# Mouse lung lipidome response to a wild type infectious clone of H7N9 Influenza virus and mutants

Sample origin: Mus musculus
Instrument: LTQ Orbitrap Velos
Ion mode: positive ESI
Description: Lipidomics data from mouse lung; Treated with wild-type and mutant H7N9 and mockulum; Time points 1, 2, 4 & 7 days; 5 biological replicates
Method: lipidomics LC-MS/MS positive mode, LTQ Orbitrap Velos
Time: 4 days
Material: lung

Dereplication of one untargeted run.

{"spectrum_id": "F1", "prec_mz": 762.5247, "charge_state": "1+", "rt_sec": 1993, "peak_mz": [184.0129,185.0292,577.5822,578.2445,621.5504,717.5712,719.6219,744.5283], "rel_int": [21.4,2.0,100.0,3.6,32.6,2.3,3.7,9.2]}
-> Unknown.

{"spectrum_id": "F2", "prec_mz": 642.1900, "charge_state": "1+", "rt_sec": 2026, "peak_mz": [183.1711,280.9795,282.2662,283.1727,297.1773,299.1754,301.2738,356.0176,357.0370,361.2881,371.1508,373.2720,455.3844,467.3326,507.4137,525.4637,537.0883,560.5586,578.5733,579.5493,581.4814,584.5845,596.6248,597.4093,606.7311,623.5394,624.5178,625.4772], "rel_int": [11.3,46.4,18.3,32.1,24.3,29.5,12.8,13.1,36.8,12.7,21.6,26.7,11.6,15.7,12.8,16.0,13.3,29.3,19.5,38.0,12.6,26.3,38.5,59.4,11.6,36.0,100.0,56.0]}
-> No confident match or formula.

{"spectrum_id": "F3", "prec_mz": 623.4999, "charge_state": "1+", "rt_sec": 2093, "peak_mz": [91.0539,93.0695,95.0852,97.1008,105.0694,107.0850,109.1007,115.0537,117.0693,119.0849,121.1006,123.1160,128.0613,129.0692,131.0849,133.1004,135.1162,143.0848,145.1004,147.1161,157.1003,159.1158,161.1315,169.1003,171.1161,173.1313,201.1628,313.2724], "rel_int": [95.2,59.6,100.0,17.1,67.5,28.2,55.6,7.6,55.7,63.0,18.1,20.3,8.5,27.9,74.6,30.3,8.6,20.9,41.8,16.3,16.1,25.0,8.2,8.9,11.7,9.0,7.7,10.6], "annotation": ["C7H7+","C7H9+","C7H11+","C7H13+","C8H9+","C8H11+","C8H13+","C9H7+","C9H9+","C9H11+","C9H13+","C9H15+","","C10H9+","C10H11+","C10H13+","C10H15+","C11H11+","C11H13+","C11H15+","C12H13+","C12H15+","C12H17+","C13H13+","C13H15+","C13H17+","C15H21+","C19H37O3+"]}
-> Ion formula C41H67O4+; adduct and structure open.

{"spectrum_id": "F4", "prec_mz": 883.5267, "charge_state": "1+", "rt_sec": 2097, "peak_mz": [95.0854,109.1009,131.0850,143.0845,155.0835,169.1003,171.1157,173.1324,184.0719,185.1314,197.1308,199.1462,211.1451,213.1628,225.1623,227.1773,269.2254,283.2402,293.2247,311.2355,313.2722,327.2307,367.2601,385.2741,623.5005,641.5122,796.4901,883.5333], "rel_int": [6.1,5.0,5.5,4.7,4.1,5.8,4.7,4.3,6.4,8.3,5.1,7.5,5.7,10.9,6.3,7.0,25.5,8.0,26.9,73.5,100.0,7.8,94.0,8.9,66.8,10.8,23.2,11.2], "annotation": ["C7H11+","C8H13+","C10H11+","C11H11+","","C13H13+","C13H15+","C13H17+","","C14H17+","C15H17+","C15H19+","C9H24O3P+","C16H21+","C17H21+","C17H23+","C20H29+","C21H31+","C22H29+","C22H31O+","C19H37O3+","C22H31O2+","","","","C41H69O5+","","C47H80O13P+ precursor"]}
-> [M+H]+ of PI 38:6, C47H79O13P.

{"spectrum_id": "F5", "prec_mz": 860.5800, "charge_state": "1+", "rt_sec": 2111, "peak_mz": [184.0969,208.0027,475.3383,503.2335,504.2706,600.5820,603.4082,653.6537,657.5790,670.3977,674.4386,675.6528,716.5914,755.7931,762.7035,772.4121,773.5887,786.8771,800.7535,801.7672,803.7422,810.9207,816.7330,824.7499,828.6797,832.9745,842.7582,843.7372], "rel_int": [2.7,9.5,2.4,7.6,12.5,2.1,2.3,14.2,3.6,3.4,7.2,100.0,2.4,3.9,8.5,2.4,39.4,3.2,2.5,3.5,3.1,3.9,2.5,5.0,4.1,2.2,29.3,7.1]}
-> Unassigned.

{"spectrum_id": "F6", "prec_mz": 523.4692, "charge_state": "1+", "rt_sec": 2127, "peak_mz": [95.0852,97.1008,109.1007,111.1163,123.1161,125.1323,137.1318,151.1471,193.1945,211.2044,239.2357,256.2624,523.4690], "rel_int": [100.0,23.1,68.7,10.7,35.5,2.3,14.8,4.0,3.3,11.4,6.6,2.5,25.3], "annotation": ["C7H11+","C7H13+","C8H13+","C8H15+","C9H15+","","C10H17+","C11H19+","","C14H27O+","C16H31O+","","C33H63O4+ precursor"]}
-> Ion formula C33H63O4+; adduct and structure open.

{"spectrum_id": "F7", "prec_mz": 822.4968, "charge_state": "1+", "rt_sec": 2128, "peak_mz": [124.9992,164.0059,184.0723,219.1733,325.1507,368.1563,382.1707,386.1672,586.3217,601.3453,604.3332,681.5026,766.4347,822.4985], "rel_int": [3.7,3.2,100.0,7.3,4.2,13.3,2.2,8.1,15.0,2.1,5.9,3.4,2.7,39.6], "annotation": ["","","C5H15NO4P+","C15H23O+","","","","","","","","","","C48H73NO8P+ precursor"]}
-> [M+H]+ of PC 40:12, C48H72NO8P (rule-based lipid annotation). Only the total of carbons and double bonds is known.

{"spectrum_id": "F8", "prec_mz": 836.5380, "charge_state": "1+", "rt_sec": 2180, "peak_mz": [91.0538,93.0696,95.0850,97.1008,105.0693,107.0848,109.1007,111.1158,117.0694,119.0849,120.9654,121.1007,131.0846,133.1006,145.1003,159.1161,184.0722,207.9967,267.2665,341.3030,354.2975,385.2720,398.2655,629.5474,651.5306,652.5938,748.4867,749.4948], "rel_int": [9.6,10.5,12.6,5.4,8.6,6.8,9.2,4.7,7.2,9.6,6.5,5.3,9.5,6.5,7.1,6.5,57.0,35.4,5.4,23.5,5.9,4.3,4.3,4.5,100.0,5.2,7.6,5.0], "annotation": ["C7H7+","C7H9+","C7H11+","C7H13+","C8H9+","C8H11+","C8H13+","C8H15+","C9H9+","C9H11+","","C9H13+","C10H11+","C10H13+","C11H13+","C12H15+","","","C18H35O+","C21H41O3+","C21H40NO3+","C25H37O3+","","C41H73O4+","","","C42H71NO8P+ (C4H8O2 lost)",""]}
-> [M+H]+ of PS 40:6, C46H78NO10P (rule-based lipid annotation).

{"spectrum_id": "F9", "prec_mz": 549.4845, "charge_state": "1+", "rt_sec": 2193, "peak_mz": [93.0695,95.0852,97.0642,97.1008,99.0803,107.0850,109.1007,111.0800,111.1163,121.1006,123.1162,125.1320,135.1162,137.1318,139.1110,149.1318,151.1473,153.1265,163.1471,165.1629,177.1627,211.2042,219.2093,221.2257,237.2197,239.2356,265.2512,549.4846], "rel_int": [6.9,46.6,1.6,20.5,1.7,6.2,32.6,2.1,10.9,22.9,23.4,2.2,21.3,12.9,2.3,10.2,4.1,2.9,4.0,1.5,1.9,2.6,8.9,2.0,20.4,12.5,2.8,100.0], "annotation": ["C7H9+","C7H11+","","C7H13+","","C8H11+","C8H13+","C7H11O+","C8H15+","C9H13+","C9H15+","C9H17+","C10H15+","C10H17+","C9H15O+","C11H17+","C11H19+","C10H17O+","C12H19+","","C13H21+","C14H27O+","C16H27+","C16H29+","C16H29O+","C16H31O+","C18H33O+","C35H65O4+ precursor"]}
-> Ion formula C35H65O4+; adduct and structure open. Class: Glycerolipids.

{"spectrum_id": "F10", "prec_mz": 575.4999, "charge_state": "1+", "rt_sec": 2210, "peak_mz": [91.0539,93.0696,95.0852,97.0648,97.1008,99.0798,105.0694,107.0851,109.1008,111.0801,111.1163,119.0848,121.1006,123.1162,125.0958,133.1005,135.1162,137.1318,147.1160,149.1316,151.1476,153.1267,161.1316,163.1477,175.1473,239.2353,263.2355,575.5008], "rel_int": [10.9,22.3,100.0,3.7,17.8,2.6,6.1,16.4,59.0,3.5,4.7,10.2,22.6,35.0,2.6,12.3,15.3,11.8,9.5,7.6,4.3,2.7,8.1,4.5,6.3,3.1,7.2,13.6], "annotation": ["C7H7+","C7H9+","C7H11+","","C7H13+","","C8H9+","C8H11+","C8H13+","","C8H15+","C9H11+","C9H13+","C9H15+","","C10H13+","C10H15+","C10H17+","C11H15+","C11H17+","C11H19+","","C12H17+","C12H19+","C13H19+","","C18H31O+","C37H67O4+ precursor"]}
-> Ion formula C37H67O4+; adduct and structure open. Class: Glycerolipids.

{"spectrum_id": "F11", "prec_mz": 836.5358, "charge_state": "1+", "rt_sec": 2249, "peak_mz": [91.0539,93.0694,95.0852,97.1007,105.0694,107.0850,109.1009,117.0692,119.0852,121.1005,123.1163,129.0692,131.0850,133.1001,143.0857,145.1004,155.0092,159.1158,184.0723,185.0770,201.1627,207.9967,341.3030,354.2979,385.2698,651.5306,652.6030,748.4894], "rel_int": [12.5,12.5,17.6,8.9,9.8,7.8,11.8,11.4,12.6,6.1,8.1,5.1,15.7,9.0,4.9,7.5,6.4,6.2,70.6,5.5,5.2,29.3,28.1,6.8,6.9,100.0,4.8,5.0], "annotation": ["C7H7+","C7H9+","C7H11+","C7H13+","C8H9+","C8H11+","C8H13+","C9H9+","C9H11+","C9H13+","C9H15+","C10H9+","C10H11+","C10H13+","C11H11+","C11H13+","C3H8O5P+","C12H15+","","","C15H21+","","C21H41O3+","C21H40NO3+","C18H42O6P+","","C44H78NO2+ (C2HO8P lost)","C42H71NO8P+ (C4H8O2 lost)"]}
-> Fragments are those of a phosphatidylserine. Mass fits PS 40:6, C46H78NO10P, as [M+H]+.

{"spectrum_id": "F12", "prec_mz": 549.4844, "charge_state": "1+", "rt_sec": 2254, "peak_mz": [93.0695,95.0851,97.0644,97.1008,99.0799,107.0851,109.1007,111.0799,111.1163,121.1005,123.1162,125.0955,125.1317,127.1115,135.1161,137.1318,139.1108,149.1316,151.1474,153.1262,163.1469,165.1627,177.1622,219.2092,221.2245,237.2199,239.2356,549.4844], "rel_int": [7.9,46.6,1.4,20.3,3.0,7.1,29.7,2.0,9.1,26.8,22.6,3.3,3.1,1.8,26.2,15.1,4.0,11.2,4.1,3.2,3.6,2.0,2.0,14.0,2.2,20.2,13.7,100.0], "annotation": ["C7H9+","C7H11+","","C7H13+","C6H11O+","C8H11+","C8H13+","C7H11O+","C8H15+","C9H13+","C9H15+","C8H13O+","C9H17+","","C10H15+","C10H17+","C9H15O+","C11H17+","C11H19+","C10H17O+","C12H19+","C12H21+","C13H21+","C16H27+","C16H29+","C16H29O+","C16H31O+","C35H65O4+ precursor"]}
-> Ion formula C35H65O4+; adduct and structure open. Class: Glycerolipids.
